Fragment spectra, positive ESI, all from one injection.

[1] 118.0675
51.0229	31	C4H3+ (loss of C4H5N)
52.0179	5	C3H2N+ (loss of C5H6)
58.0661	88
63.0262	6
65.0374	100	C5H5+ (loss of C3H3N)
66.0436	22
67.0218	7
77.0404	17
78.0452	10
80.0590	15
88.0356	6
89.0376	15	C7H5+ (loss of CH3N)
90.0453	34
91.0546	81	C7H7+ (loss of HCN)
92.0557	13
116.0492	4
-> The ion is C8H8N+. Elutes at 93 s.

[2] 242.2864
55.0534	7	C4H7+
57.0703	100	C4H9+
58.0718	6
71.0863	17	C5H11+
77.0389	5
85.1053	8
91.0535	12
95.0853	9
119.0779	9
123.0536	4
128.0595	5
130.0639	4
131.0858	5
141.0751	10
142.0752	9
145.0997	5
-> The ion is C16H36N+. Likely class: Organonitrogen compounds. Elutes at 205 s.

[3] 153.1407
55.0164	11
55.0545	100	C4H7+ (loss of C5H10N2)
56.0498	35	C3H6N+ (loss of C6H11N)
57.0578	15
58.0666	35
68.0509	19
69.0701	28	C5H9+ (loss of C4H8N2)
70.0645	12	C4H8N+ (loss of C5H9N)
79.0512	20
84.0691	41
95.0612	32	C5H7N2+ (loss of C4H10)
96.0659	12
96.0813	21	C6H10N+ (loss of C3H7N)
97.0868	9
98.0825	73
111.0923	36	C6H11N2+ (loss of C3H6)
113.1088	14
137.1206	3
153.1389	26	C9H17N2+ (precursor)
-> The ion is C9H17N2+. Elutes at 308 s.

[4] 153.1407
55.0550	31	C4H7+ (loss of C5H10N2)
56.0482	29	C3H6N+ (loss of C6H11N)
56.0577	26
58.0646	24	C3H8N+ (loss of C6H9N)
68.0476	15
69.0469	6
69.0684	37	C5H9+ (loss of C4H8N2)
77.0368	9
79.0556	24	C6H7+ (loss of C3H10N2)
80.0464	16
84.0705	8
95.0573	9
96.0796	30	C6H10N+ (loss of C3H7N)
98.0822	66
99.0854	13
111.0902	100	C6H11N2+ (loss of C3H6)
112.1009	17
115.0591	12
123.0872	8
126.1093	7
138.1086	15
153.1379	23	C9H17N2+ (precursor)
-> The ion is C9H17N2+. Elutes at 311 s.

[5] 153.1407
55.0556	49	C4H7+ (loss of C5H10N2)
56.0501	62	C3H6N+ (loss of C6H11N)
57.0564	27
67.0397	20
67.0562	28
69.0560	40
69.0693	84	C5H9+ (loss of C4H8N2)
70.0705	9
70.9917	11
80.0583	8
83.0572	11
84.0666	37
94.0468	23
95.0651	11
96.0813	100	C6H10N+ (loss of C3H7N)
98.0834	36
110.0781	8
111.0926	26	C6H11N2+ (loss of C3H6)
112.1008	9
123.0920	23	C7H11N2+ (loss of C2H6)
125.1076	39	C7H13N2+ (loss of C2H4)
153.1376	32	C9H17N2+ (precursor)
-> The ion is C9H17N2+. Elutes at 321 s.

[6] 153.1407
54.0334	26	C3H4N+ (loss of C6H13N)
55.0309	9
55.0541	96	C4H7+ (loss of C5H10N2)
57.0450	13	C2H5N2+ (loss of C7H12)
58.0632	43
68.0495	12	C4H6N+ (loss of C5H11N)
69.0679	46
77.0398	5	C6H5+ (loss of C3H12N2)
78.0415	10
79.0528	7	C6H7+ (loss of C3H10N2)
80.0487	15	C5H6N+ (loss of C4H11N)
83.0591	48	C4H7N2+ (loss of C5H10)
84.0784	46
96.0810	100	C6H10N+ (loss of C3H7N)
97.0704	9
98.0821	52
99.0842	16
109.0728	13
111.0917	66	C6H11N2+ (loss of C3H6)
125.1075	11	C7H13N2+ (loss of C2H4)
137.1033	10
138.0969	5
153.1439	26
-> The ion is C9H17N2+. Elutes at 325 s.

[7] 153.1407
54.0349	18	C3H4N+ (loss of C6H13N)
55.0291	20	C2H3N2+ (loss of C7H14)
55.0545	92	C4H7+ (loss of C5H10N2)
56.0487	9	C3H6N+ (loss of C6H11N)
57.0561	6
68.0470	8
69.0689	42	C5H9+ (loss of C4H8N2)
70.0525	6
70.0728	24
72.0410	29
77.0371	18	C6H5+ (loss of C3H12N2)
83.0582	3
84.0803	4
85.0759	21	C4H9N2+ (loss of C5H8)
95.0607	10	C5H7N2+ (loss of C4H10)
96.0812	100	C6H10N+ (loss of C3H7N)
97.0788	28
97.1352	4
98.0834	55
99.0909	10	C5H11N2+ (loss of C4H6)
106.0660	5
109.0838	18
110.0567	6
111.0908	42	C6H11N2+ (loss of C3H6)
123.0874	17
125.1061	27	C7H13N2+ (loss of C2H4)
-> The ion is C9H17N2+. Elutes at 330 s.

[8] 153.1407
55.0539	100	C4H7+ (loss of C5H10N2)
67.0403	47
68.0506	30	C4H6N+ (loss of C5H11N)
69.0703	40	C5H9+ (loss of C4H8N2)
71.0754	19
79.0540	36	C6H7+ (loss of C3H10N2)
81.0562	39
84.0681	26
96.0797	67	C6H10N+ (loss of C3H7N)
97.0786	57
98.0837	35
111.0926	69	C6H11N2+ (loss of C3H6)
112.0934	12
112.1084	51
123.0889	40
124.0990	16
137.1075	17	C8H13N2+ (loss of CH4)
153.1436	29
-> The ion is C9H17N2+. Elutes at 333 s.

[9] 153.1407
54.0331	55	C3H4N+ (loss of C6H13N)
55.0554	93	C4H7+ (loss of C5H10N2)
56.0482	100	C3H6N+ (loss of C6H11N)
58.0659	80	C3H8N+ (loss of C6H9N)
68.9716	8
69.0707	73	C5H9+ (loss of C4H8N2)
79.0530	14	C6H7+ (loss of C3H10N2)
80.0514	21
84.0808	23	C5H10N+ (loss of C4H7N)
96.0792	77	C6H10N+ (loss of C3H7N)
98.0817	18
111.0903	33	C6H11N2+ (loss of C3H6)
112.0930	40
123.0876	18
125.1062	30	C7H13N2+ (loss of C2H4)
137.1098	22
138.1252	14
153.1393	67	C9H17N2+ (precursor)
-> The ion is C9H17N2+. Elutes at 334 s.

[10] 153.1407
55.0546	74	C4H7+ (loss of C5H10N2)
56.0570	6
68.0466	21
69.0690	100	C5H9+ (loss of C4H8N2)
70.0696	9
77.0396	4
79.0566	28
84.0801	22	C5H10N+ (loss of C4H7N)
96.0803	69	C6H10N+ (loss of C3H7N)
99.0871	6
107.0581	3
109.0716	10
111.0907	33	C6H11N2+ (loss of C3H6)
112.0957	14
123.0907	18	C7H11N2+ (loss of C2H6)
125.1027	20
137.1106	10
-> The ion is C9H17N2+. Elutes at 336 s.

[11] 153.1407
55.0555	48	C4H7+ (loss of C5H10N2)
58.0665	27	C3H8N+ (loss of C6H9N)
59.0673	25
68.0490	9	C4H6N+ (loss of C5H11N)
69.0703	52	C5H9+ (loss of C4H8N2)
79.0534	22	C6H7+ (loss of C3H10N2)
81.0600	10
84.0801	11	C5H10N+ (loss of C4H7N)
96.0807	100	C6H10N+ (loss of C3H7N)
98.0854	74
109.0746	17	C6H9N2+ (loss of C3H8)
111.0912	23	C6H11N2+ (loss of C3H6)
124.0925	13
125.1018	5
138.1086	7
153.1368	31	C9H17N2+ (precursor)
-> The ion is C9H17N2+. Elutes at 343 s.

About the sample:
Study organism: Marine sponges, algae and tunicates
Study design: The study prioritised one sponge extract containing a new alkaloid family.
Preparation in this study: Ethanol extracts partitioned with n-BuOH, analysed by UPLC-QTOF-MS/MS (Agilent 6545); pure compounds run as authentic standards.
Extract: n-BuOH partition of EtOH extract
Method: UPLC-QTOF MS/MS, Agilent 6545
Material: marine sponge n-BuOH extract
Study: Marine Specimens Lab
